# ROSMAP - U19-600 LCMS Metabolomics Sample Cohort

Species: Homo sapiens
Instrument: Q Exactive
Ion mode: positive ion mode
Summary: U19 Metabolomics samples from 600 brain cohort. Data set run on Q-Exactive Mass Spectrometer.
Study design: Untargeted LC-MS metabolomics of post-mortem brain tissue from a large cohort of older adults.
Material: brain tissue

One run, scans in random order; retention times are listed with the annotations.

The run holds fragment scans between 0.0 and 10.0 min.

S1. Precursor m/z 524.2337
ms2 = [(115.0393, 11.0, "C5H7O3+"), (153.0546, 13.6, "C8H9O3+"), (185.0809, 100.0, "C9H13O4+"), (186.0842, 11.2), (194.0575, 8.6), (197.0810, 8.8, "C10H13O4+"), (209.0807, 23.7, "C11H13O4+"), (227.0914, 15.7, "C11H15O5+"), (251.0913, 7.0, "C13H15O5+"), (281.1019, 15.3, "C14H17O6+")]
Interpretation: C22H38NO13+; most likely C22H34O13 as [M+NH4]+. No structure assigned. Confidence 0.97. Observed at 134 s.

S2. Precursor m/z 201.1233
ms2 = [(81.0705, 10.1, "C6H9+"), (95.0860, 48.7, "C7H11+"), (97.0652, 13.2, "C6H9O+"), (97.1016, 20.0, "C7H13+"), (99.0809, 10.2, "C6H11O+"), (123.0806, 18.7, "C8H11O+"), (131.9743, 18.6), (140.1069, 100.0, "C8H14NO+"), (141.1103, 9.6), (158.1175, 23.3, "C8H16NO2+")]
Interpretation: Ion formula C9H17N2O3+; adduct and structure open. Confidence 1.00. Observed at 125 s.

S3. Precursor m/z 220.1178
ms2 = [(83.0860, 4.6, "C6H11+"), (90.9772, 4.7), (93.0703, 8.1, "C7H9+"), (111.0807, 13.9, "C7H11O+"), (136.1121, 4.9), (139.0753, 100.0, "C8H11O2+"), (140.0787, 8.8), (167.0702, 81.5, "C9H11O3+"), (168.0734, 8.1), (185.0807, 10.5, "C9H13O4+")]
Interpretation: C9H18NO5+; most likely C9H14O5 as [M+NH4]+. No structure assigned. Confidence 0.98. Observed at 124 s.
Structure candidates for C9H14O5 [M+NH4]+, most likely first: 4-oxononanedioic acid, O=C(O)CCCCC(=O)CCC(=O)O 11%; 5-oxononanedioic acid, O=C(O)CCCC(=O)CCCC(=O)O 5%; not listed 84%

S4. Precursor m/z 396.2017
ms2 = [(137.0596, 13.1, "C8H9O2+"), (167.0702, 100.0, "C9H11O3+"), (185.0419, 4.5), (234.0859, 19.1), (235.0942, 17.4), (345.1328, 6.4)]
Interpretation: C20H30NO7+; most likely C20H26O7 as [M+NH4]+. No structure assigned. Confidence 0.95. Observed at 131 s.
Structure candidates for C20H26O7 [M+NH4]+, most likely first: 4,7,9,9'-Tetrahydroxy-3,3'-dimethoxy-8-O-4'-neolignan, COc1cc(C(O)C(CO)Oc2ccc(CCCO)cc2OC)ccc1O 8%; CCOC(c1ccc(O)c(OC)c1)C(CO)c1cc(OC)c(O)c(OC)c1 3%; COc1cc(C(OC)C(CO)Oc2ccc(C(C)O)cc2OC)ccc1O (in silico) 3%; not listed 86%

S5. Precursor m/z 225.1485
ms2 = [(81.0705, 13.7, "C6H9+"), (85.0289, 94.4, "C4H5O2+"), (109.1014, 12.9, "C8H13+"), (121.1012, 14.0, "C9H13+"), (123.0805, 16.2, "C8H11O+"), (123.1170, 100.0, "C9H15+"), (149.0960, 21.3, "C10H13O+"), (166.0861, 17.1), (189.1274, 11.0, "C13H17O+"), (207.1378, 22.0, "C13H19O2+")]
Interpretation: Ion formula C13H21O3+; adduct and structure open. Confidence 1.00. Observed at 138 s.

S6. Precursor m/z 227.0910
ms2 = [(95.0496, 61.6, "C6H7O+"), (99.0445, 100.0, "C5H7O2+"), (109.0652, 50.9, "C7H9O+"), (123.0805, 42.5, "C8H11O+"), (135.0805, 59.4, "C9H11O+"), (151.1117, 35.7), (163.9403, 42.9), (167.0705, 40.2, "C9H11O3+"), (178.0625, 32.8, "C10H10O3+•"), (227.0889, 32.8)]
Interpretation: Tentative composition C11H15O5+. Confidence 0.87. Observed at 135 s.

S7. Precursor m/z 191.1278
ms2 = [(59.0499, 52.1, "C3H7O+"), (81.0705, 10.7, "C6H9+"), (95.0860, 19.1, "C7H11+"), (97.0652, 71.2, "C6H9O+"), (105.9633, 11.3), (123.0806, 16.2, "C8H11O+"), (128.0193, 14.9), (135.0804, 23.5), (141.0910, 100.0, "C8H13O2+"), (142.0944, 7.5)]
Interpretation: C9H19O4+; most likely C9H18O4 as [M+H]+. No structure assigned. Confidence 0.94. Observed at 135 s.
Structure candidates for C9H18O4 [M+H]+, most likely first: 2-(methoxymethyl)-4,6-dimethyloxane-3,5-diol, COCC1OC(C)C(O)C(C)C1O 4%; methyl (6S)-6,8-dihydroxyoctanoate, COC(=O)CCCCC(O)CCO 4%; 2-(methoxymethyl)-5,6-dimethyloxane-3,4-diol, COCC1OC(C)C(C)C(O)C1O 4%; not listed 88%

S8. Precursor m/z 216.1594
ms2 = [(99.0445, 19.5, "C5H7O2+"), (109.1015, 15.3, "C8H13+"), (125.0599, 19.1), (153.0909, 13.8, "C9H13O2+"), (155.1067, 16.1, "C9H15O2+"), (176.9718, 16.0), (180.1383, 38.2, "C11H18NO+"), (183.1015, 29.0), (198.1488, 100.0, "C11H20NO2+"), (216.1593, 80.1, "precursor")]
Interpretation: C11H22NO3+; most likely C11H21NO3 as [M+H]+. No structure assigned. Confidence 0.73. Observed at 129 s.

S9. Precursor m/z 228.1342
ms2 = [(86.0971, 27.6, "C5H12N+"), (87.0559, 20.9, "C3H7N2O+"), (114.0665, 11.9, "C4H8N3O+"), (128.9508, 10.1), (139.1228, 28.1, "C8H15N2+"), (163.9400, 21.1), (182.1288, 80.6, "C9H16N3O+"), (183.1019, 11.3), (187.9169, 10.4), (228.1342, 100.0, "precursor")]
Interpretation: C10H18N3O3+; most likely C10H17N3O3 as [M+H]+. No structure assigned. Likely class: Carboxylic acids and derivatives. Confidence 0.87. Observed at 100 s.

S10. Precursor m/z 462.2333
ms2 = [(135.0804, 13.7, "C9H11O+"), (161.0963, 8.6, "C11H13O+"), (175.0752, 13.6, "C11H11O2+"), (175.1120, 8.5, "C12H15O+"), (187.1118, 11.9, "C13H15O+"), (203.1065, 14.4, "C13H15O2+"), (229.1220, 10.8, "C15H17O2+"), (247.1327, 44.6, "C15H19O3+"), (265.1433, 100.0, "C15H21O4+"), (266.1464, 20.5)]
Interpretation: C21H36NO10+; most likely C21H32O10 as [M+NH4]+. No structure assigned. Likely class: Prenol lipids. Confidence 0.99. Observed at 115 s.
Structure candidates for C21H32O10 [M+NH4]+, most likely first: dihydrophaseic acid 4-O-glucoside, CC(C=CC1(O)C2(C)COC1(C)CC(OC1OC(CO)C(O)C(O)C1O)C2)=CC(=O)O 28%; CC1C2(OC3OC(CO)C(O)C(O)C3O)CC34CC(=O)OC3(CC(O)C4C)C1(C)CO2 5%; not listed 67%

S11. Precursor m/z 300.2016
ms2 = [(89.0602, 100.0, "C4H9O2+ (*CCOCCO)"), (90.0635, 4.7), (133.0859, 55.1, "C6H13O3+ (*CCOCCOCCO)"), (177.1120, 13.2), (283.1749, 35.4, "C12H27O7+"), (284.1782, 5.6)]
Interpretation: [M+NH4]+ of C12H26O7: Hexaethylene glycol, OCCOCCOCCOCCOCCOCCO. Likely class: Organooxygen compounds. Confidence 0.94. Observed at 116 s.
Structure candidates for C12H26O7 [M+NH4]+, most likely first: Hexaethylene glycol, OCCOCCOCCOCCOCCOCCO 94%; not listed 6%

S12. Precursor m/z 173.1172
ms2 = [(67.0549, 8.7, "C5H7+"), (81.0705, 21.7, "C6H9+"), (95.0860, 20.9, "C7H11+"), (97.0652, 100.0, "C6H9O+"), (98.0686, 7.3), (109.1015, 13.3, "C8H13+"), (123.0806, 19.2, "C8H11O+"), (141.0910, 78.9, "C8H13O2+"), (142.0943, 8.8), (173.1173, 4.0, "precursor")]
Interpretation: Ion formula C9H17O3+; adduct and structure open. Confidence 1.00. Observed at 133 s.

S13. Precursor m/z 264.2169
ms2 = [(71.0498, 11.0, "C4H7O+"), (73.0654, 21.7, "C4H9O+"), (93.0703, 12.9, "C7H9+"), (95.0859, 9.8, "C7H11+"), (99.0809, 13.8, "C6H11O+"), (165.1275, 13.3, "C11H17O+"), (183.1379, 100.0, "C11H19O2+"), (184.1411, 17.9), (201.1485, 72.9, "C11H21O3+"), (219.1590, 12.4, "C11H23O4+")]
Interpretation: Ion formula C13H30NO4+; adduct and structure open. Confidence 0.91. Observed at 137 s.

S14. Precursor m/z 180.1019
ms2 = [(85.0290, 4.4, "C4H5O2+"), (111.9686, 39.0), (120.0810, 100.0, "C8H10N+ phenylalanine immonium"), (121.0844, 9.7), (129.9791, 11.5), (139.9634, 7.9), (157.9738, 7.4), (180.1018, 5.0, "precursor")]
Interpretation: [M+H]+ of C10H13NO2: Methyl l-phenylalaninate, COC(=O)C(N)Cc1ccccc1. Likely class: Carboxylic acids and derivatives. Confidence 0.98. Observed at 90 s.
Structure candidates for C10H13NO2 [M+H]+, most likely first: Methyl l-phenylalaninate, COC(=O)C(N)Cc1ccccc1 98%; not listed 2%

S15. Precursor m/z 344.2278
ms2 = [(89.0602, 100.0, "C4H9O2+ (*CCOCCO)"), (90.0635, 4.5), (133.0860, 63.3, "C6H13O3+ (*CCOCCOCCO)"), (134.0892, 4.5), (177.1120, 11.2, "C8H17O4+ (*CCOCCOCCOCCO)"), (327.2010, 22.8), (328.2044, 4.4)]
Interpretation: [M+NH4]+ of C14H30O8: heptaethylene glycol, OCCOCCOCCOCCOCCOCCOCCO. Likely class: Organooxygen compounds. Confidence 0.96. Observed at 133 s.
Structure candidates for C14H30O8 [M+NH4]+, most likely first: heptaethylene glycol, OCCOCCOCCOCCOCCOCCOCCO 96%; not listed 4%

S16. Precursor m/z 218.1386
ms2 = [(99.0445, 30.9, "C5H7O2+"), (123.0807, 8.6, "C8H11O+"), (125.0599, 5.5, "C7H9O2+"), (127.0755, 7.4, "C7H11O2+"), (137.0961, 7.0, "C9H13O+"), (141.0911, 6.4, "C8H13O2+"), (155.1066, 15.6, "C9H15O2+"), (165.0910, 29.6, "C10H13O2+"), (183.1015, 100.0, "C10H15O3+"), (184.1050, 13.4)]
Interpretation: C10H20NO4+; most likely C10H16O4 as [M+NH4]+. No structure assigned. Confidence 0.99. Observed at 107 s.
Structure candidates for C10H16O4 [M+NH4]+, most likely first: 6,9-dioxo-decanoic acid, CC(=O)CCC(=O)CCCCC(=O)O 18%; not listed 82%

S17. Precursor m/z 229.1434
ms2 = [(71.0498, 10.0, "C4H7O+"), (95.0496, 72.7, "C6H7O+"), (99.0444, 100.0, "C5H7O2+"), (109.0650, 26.6, "C7H9O+"), (133.1012, 7.3, "C10H13+"), (135.0804, 15.3, "C9H11O+"), (151.1116, 13.7, "C10H15O+"), (153.0909, 29.3, "C9H13O2+"), (169.1222, 32.7, "C10H17O2+"), (211.1328, 9.0, "C12H19O3+")]
Interpretation: C12H21O4+; most likely C12H20O4 as [M+H]+. No structure assigned. Confidence 0.96. Observed at 138 s.

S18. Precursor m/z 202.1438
ms2 = [(60.0452, 7.8, "C2H6NO+"), (86.0606, 5.0, "C4H8NO+"), (95.0860, 4.9, "C7H11+"), (109.0652, 4.3, "C7H9O+"), (132.9697, 11.9), (156.1383, 100.0, "C9H18NO+"), (157.1416, 10.8), (184.1335, 5.6, "C10H18NO2+"), (202.1437, 7.9, "precursor")]
Interpretation: Ion formula C10H20NO3+; adduct and structure open. Confidence 0.99. Observed at 119 s.

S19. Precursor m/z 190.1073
ms2 = [(81.0705, 16.6, "C6H9+"), (105.9635, 8.0), (109.0651, 18.3, "C7H9O+"), (111.0444, 9.4, "C6H7O2+"), (127.0754, 11.7, "C7H11O2+"), (137.0597, 100.0, "C8H9O2+"), (138.0631, 12.5), (155.0702, 45.5, "C8H11O3+"), (173.0808, 71.3, "C8H13O4+"), (174.0842, 13.3)]
Interpretation: Ion formula C8H16NO4+; adduct and structure open. Confidence 1.00. Observed at 86 s.

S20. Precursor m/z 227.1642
ms2 = [(99.0445, 22.9, "C5H7O2+"), (109.1015, 16.5, "C8H13+"), (123.0807, 27.1, "C8H11O+"), (125.0962, 100.0, "C8H13O+"), (128.9508, 22.6), (147.0803, 14.7, "C10H11O+"), (151.1119, 24.4, "C10H15O+"), (163.9404, 46.2), (186.9564, 19.3), (209.1537, 20.1, "C13H21O2+")]
Interpretation: C13H23O3+; most likely C13H22O3 as [M+H]+. No structure assigned. Confidence 0.97. Observed at 117 s.

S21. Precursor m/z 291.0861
ms2 = [(123.0442, 52.9, "C7H7O2+"), (124.0476, 4.4), (139.0389, 100.0, "C7H7O3+"), (140.0423, 9.0), (147.0440, 20.3, "C9H7O2+"), (161.0598, 5.1, "C10H9O2+"), (165.0547, 13.0, "C9H9O3+"), (207.0651, 6.9, "C11H11O4+")]
Interpretation: Putatively epicatechin (C15H14O6, [M+H]+): OC1Cc2c(O)cc(O)cc2OC1c1ccc(O)c(O)c1 Could also be 3`,4,4`,5,7-Pentahydroxyflavan (Oc1cc(O)c2c(c1)OC(c1ccc(O)c(O)c1)CC2O). Compound class: Phenylpropanoids and polyketides / Flavonoids. Observed at 123 s.

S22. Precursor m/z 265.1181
ms2 = [(83.0609, 4.1, "C4H7N2+"), (84.0450, 18.7, "C4H6NO+"), (91.0547, 14.3, "C7H7+ benzyl/tropylium"), (129.0660, 8.9, "C5H9N2O2+"), (130.0500, 100.0, "C5H8NO3+ (*C(CCC(N)=O)C(=O)O)"), (131.0533, 5.8), (136.0757, 14.0, "C8H10NO+ (*NC(=O)Cc1ccccc1)"), (147.0764, 10.3, "C5H11N2O3+ (*NC(CCC(N)=O)C(=O)O)")]
Interpretation: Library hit: Phenylacetylglutamine; C13H16N2O4; [M+H]+; NC(=O)CCC(NC(=O)Cc1ccccc1)C(=O)O. A positional isomer or stereoisomer could give the same spectrum. Belongs to Organic acids and derivatives / Carboxylic acids and derivatives. Observed at 122 s.

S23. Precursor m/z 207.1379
ms2 = [(84.9602, 49.8), (85.0290, 75.4, "C4H5O2+"), (109.1015, 27.1, "C8H13+"), (121.1014, 24.0, "C9H13+"), (123.0806, 34.8, "C8H11O+"), (123.1170, 69.1, "C9H15+"), (143.9969, 32.0), (147.1169, 30.0, "C11H15+"), (149.0961, 91.3, "C10H13O+"), (207.1378, 100.0, "precursor")]
Interpretation: Ion formula C13H19O2+; adduct and structure open. Confidence 1.00. Observed at 138 s.

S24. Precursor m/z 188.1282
ms2 = [(79.0548, 21.5, "C6H7+"), (86.0606, 100.0, "C4H8NO+"), (93.0704, 35.0, "C7H9+"), (97.1016, 31.6, "C7H13+"), (107.0858, 69.1, "C8H11+"), (125.0962, 74.2, "C8H13O+"), (135.0805, 53.9, "C9H11O+"), (152.1069, 19.9, "C9H14NO+"), (153.0910, 46.1, "C9H13O2+"), (170.1175, 95.4, "C9H16NO2+")]
Interpretation: C9H18NO3+; most likely C9H17NO3 as [M+H]+. No structure assigned. Likely class: Fatty Acyls. Confidence 0.94. Observed at 141 s.
Structure candidates for C9H17NO3 [M+H]+, most likely first: 9-amino-9-oxononanoic acid, NC(=O)CCCCCCCC(=O)O 52%; 8-amino-7-oxononanoic acid, CC(N)C(=O)CCCCCC(=O)O 7%; 8-amino-2-methyl-8-oxooctanoic acid, CC(CCCCCC(N)=O)C(=O)O 5%; not listed 36%

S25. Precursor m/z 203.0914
ms2 = [(60.0451, 10.2), (62.0609, 5.1), (93.0703, 14.3, "C7H9+"), (109.0652, 5.6, "C7H9O+"), (111.0807, 18.0, "C7H11O+"), (139.0753, 100.0, "C8H11O2+"), (140.0787, 10.0), (163.9407, 5.3), (167.0702, 25.4, "C9H11O3+"), (169.0861, 4.8)]
Interpretation: C9H15O5+; most likely C9H14O5 as [M+H]+. No structure assigned. Confidence 0.90. Observed at 123 s.

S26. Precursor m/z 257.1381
ms2 = [(57.0343, 6.7, "C3H5O+"), (105.0702, 13.1, "C8H9+"), (133.0649, 64.0, "C9H9O+"), (134.0685, 6.5), (137.0597, 100.0, "C8H9O2+"), (138.0630, 8.7), (163.0756, 6.1, "C10H11O2+"), (165.0910, 33.8, "C10H13O2+"), (175.0755, 4.4, "C11H11O2+"), (183.1016, 4.5, "C10H15O3+")]
Interpretation: C13H21O5+; most likely C13H20O5 as [M+H]+. No structure assigned. Confidence 0.97. Observed at 136 s.
Structure candidates for C13H20O5 [M+H]+, most likely first: 2-[4-(3-Hydroxypropyl)-2-methoxyphenoxy]-1,3-propanediol, COc1cc(CCCO)ccc1OC(CO)CO 18%; not listed 82%

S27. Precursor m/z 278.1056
ms2 = [(57.0706, 15.1, "C4H9+"), (85.0653, 30.0, "C5H9O+"), (93.0703, 17.8, "C7H9+"), (122.0272, 100.0, "C3H8NO2S+"), (132.0114, 11.8, "C4H6NO2S+"), (139.0753, 64.4, "C8H11O2+"), (157.0859, 47.9, "C8H13O3+"), (189.0579, 65.8, "C8H13O3S+"), (260.0949, 21.9, "C11H18NO4S+"), (278.1054, 25.2, "precursor")]
Interpretation: C11H20NO5S+; most likely C11H19NO5S as [M+H]+. No structure assigned. Likely class: Carboxylic acids and derivatives. Confidence 0.98. Observed at 131 s.

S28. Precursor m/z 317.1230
ms2 = [(167.0703, 30.3, "C9H11O3+"), (178.0625, 18.3, "C10H10O3+•"), (182.0574, 17.0, "C9H10O4+•"), (185.0809, 31.1, "C9H13O4+"), (194.0574, 100.0, "C10H10O4+•"), (197.0809, 58.0, "C10H13O4+"), (209.0808, 75.1, "C11H13O4+"), (227.0914, 24.2, "C11H15O5+"), (263.0914, 43.6, "C14H15O5+"), (281.1018, 23.3, "C14H17O6+")]
Interpretation: C14H21O8+; most likely C14H20O8 as [M+H]+. No structure assigned. Confidence 0.96. Observed at 134 s.

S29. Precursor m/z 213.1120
ms2 = [(88.0761, 31.4), (107.0859, 37.5, "C8H11+"), (123.0809, 20.6, "C8H11O+"), (135.0808, 23.2, "C9H11O+"), (149.0965, 22.9, "C10H13O+"), (151.0754, 49.3, "C9H11O2+"), (153.0914, 25.2, "C9H13O2+"), (169.0858, 100.0, "C9H13O3+"), (177.0909, 37.2, "C11H13O2+"), (195.1016, 72.1, "C11H15O3+")]
Interpretation: C11H17O4+; most likely C11H16O4 as [M+H]+. No structure assigned. Confidence 0.94. Observed at 87 s.
Structure candidates for C11H16O4 [M+H]+, most likely first: Piterrione D, CC(=O)CCC1=C(CC(C)O)C(=O)OC1 14%; 6,7-dihydroxy-2-propyl-2,4-octadien-4-olide, CCCC1=CC(=CC(O)C(C)O)OC1=O 4%; not listed 82%

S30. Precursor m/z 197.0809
ms2 = [(73.0291, 28.1, "C3H5O2+"), (125.0598, 31.6, "C7H9O2+"), (151.0389, 100.0, "C8H7O3+"), (152.0423, 9.6), (179.0702, 34.0, "C10H11O3+"), (180.0735, 4.6), (197.0808, 11.4, "precursor")]
Interpretation: Ion formula C10H13O4+; adduct and structure open. Likely class: Organooxygen compounds. Confidence 1.00. Observed at 132 s.

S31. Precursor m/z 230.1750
ms2 = [(86.0606, 36.2, "C4H8NO+"), (87.0446, 34.9, "C4H7O2+"), (95.0496, 54.6, "C6H7O+"), (99.0445, 82.9, "C5H7O2+"), (109.0652, 27.1, "C7H9O+"), (135.0805, 38.7, "C9H11O+"), (153.0911, 30.3, "C9H13O2+"), (172.1331, 31.6, "C9H18NO2+"), (212.1645, 48.6, "C12H22NO2+"), (230.1750, 100.0, "precursor")]
Interpretation: Ion formula C12H24NO3+; adduct and structure open. Confidence 0.95. Observed at 134 s.

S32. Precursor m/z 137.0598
ms2 = [(55.9352, 23.5), (79.0549, 21.4, "C6H7+"), (81.0705, 62.7, "C6H9+"), (88.9690, 12.8), (91.0547, 22.9, "C7H7+"), (93.0704, 19.6, "C7H9+"), (109.0651, 100.0, "C7H9O+"), (113.9640, 18.3), (128.9509, 71.7), (137.0597, 27.3, "precursor")]
Interpretation: Ion formula C8H9O2+; adduct and structure open. Confidence 1.00. Observed at 88 s.

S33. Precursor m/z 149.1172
ms2 = [(59.0499, 55.8, "C3H7O+"), (73.0655, 100.0, "C4H9O+"), (89.9403, 6.7), (100.0247, 19.6), (105.0338, 7.7), (107.9507, 11.9), (110.0090, 8.9), (123.0806, 12.3), (128.0193, 41.1), (130.9665, 17.4)]
Interpretation: C7H17O3+; most likely C7H16O3 as [M+H]+. No structure assigned. Likely class: Organooxygen compounds. Confidence 0.98. Observed at 110 s.

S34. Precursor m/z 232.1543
ms2 = [(71.0499, 8.5, "C4H7O+"), (104.0709, 7.9), (107.0495, 11.2, "C7H7O+"), (133.1013, 7.0, "C10H13+"), (161.0959, 12.2, "C11H13O+"), (162.0993, 7.0), (179.1066, 100.0, "C11H15O2+"), (180.1101, 15.9), (197.1175, 22.0, "C11H17O3+"), (198.1485, 8.9)]
Interpretation: C11H22NO4+; most likely C11H18O4 as [M+NH4]+. No structure assigned. Confidence 0.95. Observed at 112 s.

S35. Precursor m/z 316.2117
ms2 = [(62.0608, 5.1, "C2H8NO+"), (81.0704, 5.2, "C6H9+"), (102.0917, 100.0, "C5H12NO+"), (103.0950, 6.3), (115.0392, 4.4, "C5H7O3+"), (123.1170, 20.9, "C9H15+"), (316.2116, 44.3, "precursor")]
Interpretation: C16H30NO5+; most likely C16H29NO5 as [M+H]+. No structure assigned. Likely class: Fatty Acyls. Confidence 0.91. Observed at 128 s.
Structure candidates for C16H29NO5 [M+H]+, most likely first: COC(=O)CCC(=O)OCCN1C(C)(C)CC(O)CC1(C)C 11%; CC1(C)CC(OC(=O)CCCC(=O)O)CC(C)(C)N1CCO (in silico) 3%; COC(=O)CCC(=O)OC1CC(C)(C)N(CCO)C(C)(C)C1 (in silico) 3%; not listed 83%

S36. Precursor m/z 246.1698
ms2 = [(86.0969, 24.0), (95.0496, 100.0, "C6H7O+"), (99.0445, 29.5, "C5H7O2+"), (109.0652, 16.7, "C7H9O+"), (124.0870, 69.7), (153.0909, 80.4, "C9H13O2+"), (169.1223, 14.8, "C10H17O2+"), (211.0965, 13.1), (211.1326, 25.8, "C12H19O3+"), (224.9272, 21.6)]
Interpretation: Ion formula C12H24NO4+; adduct and structure open. Confidence 1.00. Observed at 128 s.
